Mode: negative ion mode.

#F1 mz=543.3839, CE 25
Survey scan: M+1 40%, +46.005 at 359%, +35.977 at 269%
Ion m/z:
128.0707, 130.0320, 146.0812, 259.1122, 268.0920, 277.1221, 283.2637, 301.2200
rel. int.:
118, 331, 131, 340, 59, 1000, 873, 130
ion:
C6H10NO2-, -, C6H12NO3-, -, -, C11H21N2O4S-, C18H35O2-, C17H33O2S-
Best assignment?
Ion formula C29H55N2O5S-; adduct and structure open. Estimated probability 0.95. RT 310 s.

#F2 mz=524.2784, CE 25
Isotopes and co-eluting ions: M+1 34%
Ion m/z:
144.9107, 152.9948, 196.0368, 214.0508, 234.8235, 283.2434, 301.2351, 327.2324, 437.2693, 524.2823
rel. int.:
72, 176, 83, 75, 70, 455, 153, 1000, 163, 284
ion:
-, C3H6O5P-, -, C12H8NO3-, -, C21H31-, -, C22H31O2- (C5H12NO5P lost), C24H40NO4P-•, precursor
What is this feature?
Lipid: LPE 22:6 (C27H44NO7P, [M-H]-). RT 311 s.

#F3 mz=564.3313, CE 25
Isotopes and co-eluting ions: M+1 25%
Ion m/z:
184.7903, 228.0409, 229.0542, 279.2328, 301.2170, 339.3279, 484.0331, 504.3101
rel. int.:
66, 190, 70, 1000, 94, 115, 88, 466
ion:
-, -, -, C18H31O2-, -, -, -, C25H47NO7P- (C2H4O2 lost)
Best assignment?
Level 3: LPC 18:2 | C26H50NO7P | [M+HCOO]-. RT 312 s.

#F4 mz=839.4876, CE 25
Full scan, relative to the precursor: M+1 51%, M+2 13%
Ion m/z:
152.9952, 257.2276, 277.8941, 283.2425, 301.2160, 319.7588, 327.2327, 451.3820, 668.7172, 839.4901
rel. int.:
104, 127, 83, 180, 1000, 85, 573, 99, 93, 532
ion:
C3H6O5P-, C19H29-, -, C21H31-, -, -, C22H31O2-, -, -, precursor
Which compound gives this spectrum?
Head-group and chain ions give phosphatidylglycerol (or its isomer BMP): PG 20:5_22:6, C48H73O10P, [M-H]-. Chain lengths come from the fragments; sn-positions and double-bond positions are open. RT 313 s.

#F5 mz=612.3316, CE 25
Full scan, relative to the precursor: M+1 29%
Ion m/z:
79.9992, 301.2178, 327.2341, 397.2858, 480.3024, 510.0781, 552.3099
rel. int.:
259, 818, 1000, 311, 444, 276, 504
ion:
-, C20H29O2-, -, -, -, -, C29H47NO7P- (C2H4O2 lost)
What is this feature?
Level 3: LPC 22:6 | C30H50NO7P | [M+HCOO]-. RT 313 s.

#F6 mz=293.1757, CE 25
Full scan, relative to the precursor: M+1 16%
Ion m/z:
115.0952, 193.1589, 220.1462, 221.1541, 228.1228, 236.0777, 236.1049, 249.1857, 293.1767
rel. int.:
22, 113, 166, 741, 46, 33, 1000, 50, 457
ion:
-, C13H21O- (C4H4O3 lost), C14H20O2-•, C14H21O2- (C3H4O2 lost), -, -, C13H16O4-•, C16H25O2- (CO2 lost), precursor
What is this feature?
Ion formula C17H25O4-; adduct and structure open. Estimated probability 1.00. RT 315 s.

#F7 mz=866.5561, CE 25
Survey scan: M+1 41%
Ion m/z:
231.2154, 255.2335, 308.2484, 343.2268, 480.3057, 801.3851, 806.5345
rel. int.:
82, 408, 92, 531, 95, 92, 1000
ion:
-, C16H31O2-, -, C22H31O3-, -, -, C45H77NO9P- (C2H4O2 lost)
Annotation?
[M+HCOO]- of PC 38:6;O, C46H80NO9P. Estimated probability 0.95. RT 318 s.

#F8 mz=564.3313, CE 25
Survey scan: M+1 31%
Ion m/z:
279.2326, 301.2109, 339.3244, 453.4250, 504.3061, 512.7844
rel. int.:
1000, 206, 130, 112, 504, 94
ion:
C18H31O2-, -, -, -, -, -
Best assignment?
lysophosphatidylcholine; LPC 18:2; C26H50NO7P; [M+HCOO]-. RT 320 s.

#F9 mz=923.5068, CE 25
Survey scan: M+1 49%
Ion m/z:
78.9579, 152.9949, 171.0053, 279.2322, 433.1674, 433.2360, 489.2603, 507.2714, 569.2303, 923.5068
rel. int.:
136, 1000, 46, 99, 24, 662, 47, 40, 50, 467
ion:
-, C3H6O5P-, C3H8O6P-, C18H31O2-, -, C21H38O7P-, -, C24H44O9P-, -, precursor
Identity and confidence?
*OCC(O)COP(=O)(O)OCC(O)COP(=O)(O)OCC(O)CO* with * = 2 chains, 36:4 in total, C45H82O15P2, [M-H]- (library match). Sum composition; the individual chains are not resolved. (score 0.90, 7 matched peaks). RT 320 s.

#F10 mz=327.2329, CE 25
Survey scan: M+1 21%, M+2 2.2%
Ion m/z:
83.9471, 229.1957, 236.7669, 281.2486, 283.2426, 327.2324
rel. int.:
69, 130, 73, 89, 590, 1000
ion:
-, C17H25- (C5H6O2 lost), -, -, C21H31- (CO2 lost), precursor
Best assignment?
Ion formula C22H31O2-; adduct and structure open. May be an in-source fragment. Estimated probability 0.98. RT 321 s.

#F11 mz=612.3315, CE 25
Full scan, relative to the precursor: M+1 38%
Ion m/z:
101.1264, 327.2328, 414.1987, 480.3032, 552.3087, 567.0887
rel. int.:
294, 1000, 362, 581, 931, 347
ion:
-, C22H31O2-, -, -, C29H47NO7P- (C2H4O2 lost), -
Annotation?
[M+HCOO]- of LPC 22:6, C30H50NO7P (rule-based lipid annotation). RT 321 s.

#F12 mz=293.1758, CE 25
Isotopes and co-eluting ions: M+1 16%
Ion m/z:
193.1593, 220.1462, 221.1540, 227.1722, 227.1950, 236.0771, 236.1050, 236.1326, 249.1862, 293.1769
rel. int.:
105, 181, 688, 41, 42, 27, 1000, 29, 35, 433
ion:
C13H21O- (C4H4O3 lost), C14H20O2-•, C14H21O2- (C3H4O2 lost), -, -, -, C13H16O4-•, -, -, precursor
Annotation?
Ion formula C17H25O4-; adduct and structure open. Estimated probability 1.00. RT 322 s.

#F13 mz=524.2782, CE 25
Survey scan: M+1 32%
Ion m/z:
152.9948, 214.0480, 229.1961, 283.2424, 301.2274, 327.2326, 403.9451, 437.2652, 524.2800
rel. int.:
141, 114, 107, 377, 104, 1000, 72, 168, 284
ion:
C3H6O5P-, C5H13NO6P-, C17H25-, C21H31-, -, C22H31O2- (C5H12NO5P lost), -, -, precursor
Identity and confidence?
Fragments are those of a lysophosphatidylethanolamine. Mass fits LPE 22:6, C27H44NO7P, as [M-H]-. RT 325 s.

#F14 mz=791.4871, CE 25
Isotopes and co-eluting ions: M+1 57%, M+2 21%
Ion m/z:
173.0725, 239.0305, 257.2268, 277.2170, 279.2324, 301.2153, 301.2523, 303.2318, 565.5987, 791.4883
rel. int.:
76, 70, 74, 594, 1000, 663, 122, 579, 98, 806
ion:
-, -, C19H29-, C18H29O2-, C18H31O2-, -, -, C20H31O2-, -, precursor
Annotation?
C44H72O10P-; most likely C44H73O10P as [M-H]-. No structure assigned. Likely class: Glycerophospholipids. Estimated probability 0.97. RT 327 s.

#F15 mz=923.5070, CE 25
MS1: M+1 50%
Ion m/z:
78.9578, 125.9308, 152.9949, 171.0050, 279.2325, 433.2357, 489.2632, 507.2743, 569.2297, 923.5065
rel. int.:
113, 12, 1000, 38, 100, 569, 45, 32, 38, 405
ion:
-, -, C3H6O5P-, -, C18H31O2-, C21H38O7P-, -, C31H39O6-, -, precursor
What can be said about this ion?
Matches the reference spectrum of *OCC(O)COP(=O)(O)OCC(O)COP(=O)(O)OCC(O)CO* with * = 2 chains, 36:4 in total: C45H82O15P2, ion [M-H]-. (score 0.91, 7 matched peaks). RT 328 s.

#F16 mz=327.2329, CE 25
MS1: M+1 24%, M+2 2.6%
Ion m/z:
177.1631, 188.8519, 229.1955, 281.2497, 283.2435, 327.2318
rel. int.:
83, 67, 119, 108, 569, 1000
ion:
-, -, C17H25- (C5H6O2 lost), -, C21H31- (CO2 lost), precursor
Annotation?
Ion formula C22H31O2-; adduct and structure open. May be an in-source fragment. Estimated probability 0.99. RT 328 s.

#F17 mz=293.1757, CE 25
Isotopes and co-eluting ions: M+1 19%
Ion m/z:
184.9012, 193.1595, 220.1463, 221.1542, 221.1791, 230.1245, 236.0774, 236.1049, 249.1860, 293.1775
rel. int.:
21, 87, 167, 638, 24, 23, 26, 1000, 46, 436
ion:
-, C13H21O- (C4H4O3 lost), C14H20O2-•, C14H21O2- (C3H4O2 lost), -, -, -, C13H16O4-•, C16H25O2- (CO2 lost), precursor
Which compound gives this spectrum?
Ion formula C17H25O4-; adduct and structure open. Estimated probability 1.00. RT 329 s.

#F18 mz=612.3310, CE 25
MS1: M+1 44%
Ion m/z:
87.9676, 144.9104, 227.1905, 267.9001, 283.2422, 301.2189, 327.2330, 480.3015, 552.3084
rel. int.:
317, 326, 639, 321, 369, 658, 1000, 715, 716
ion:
-, -, -, -, C21H31-, -, C22H31O2-, C27H45O5P-•, C29H47NO7P- (C2H4O2 lost)
Identity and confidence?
lysophosphatidylcholine; LPC 22:6; C30H50NO7P; [M+HCOO]-. RT 330 s.

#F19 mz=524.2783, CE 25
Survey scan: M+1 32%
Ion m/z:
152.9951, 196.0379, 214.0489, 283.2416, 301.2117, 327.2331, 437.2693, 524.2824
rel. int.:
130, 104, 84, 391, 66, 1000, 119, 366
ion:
C3H6O5P-, C5H11NO5P-, C5H13NO6P-, -, -, C22H31O2- (C5H12NO5P lost), C24H40NO4P-•, precursor
Annotation?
lysophosphatidylethanolamine; LPE 22:6; C27H44NO7P; [M-H]-. RT 332 s.

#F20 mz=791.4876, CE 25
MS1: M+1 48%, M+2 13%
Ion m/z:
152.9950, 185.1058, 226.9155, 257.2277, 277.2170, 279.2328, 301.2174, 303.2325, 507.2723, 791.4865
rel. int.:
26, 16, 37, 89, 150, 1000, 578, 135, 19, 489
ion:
-, -, -, C19H29-, C18H29O2-, C18H31O2-, C20H29O2-, C20H31O2-, -, precursor
What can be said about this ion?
phosphatidylglycerol (or its isomer BMP); PG 18:2_20:5; C44H73O10P; [M-H]-. RT 333 s.

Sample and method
Organism or sample type: Mus musculus
Acquired on: Thermo Q Exactive Plus Orbitrap
Preparation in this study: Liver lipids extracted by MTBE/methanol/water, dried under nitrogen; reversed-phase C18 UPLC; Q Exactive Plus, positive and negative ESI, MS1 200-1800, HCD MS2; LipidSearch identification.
Material: liver
Genotype: wild type
Treatment: 24 h fasting, no NAC
Method: negative mode, reversed phase C18
Run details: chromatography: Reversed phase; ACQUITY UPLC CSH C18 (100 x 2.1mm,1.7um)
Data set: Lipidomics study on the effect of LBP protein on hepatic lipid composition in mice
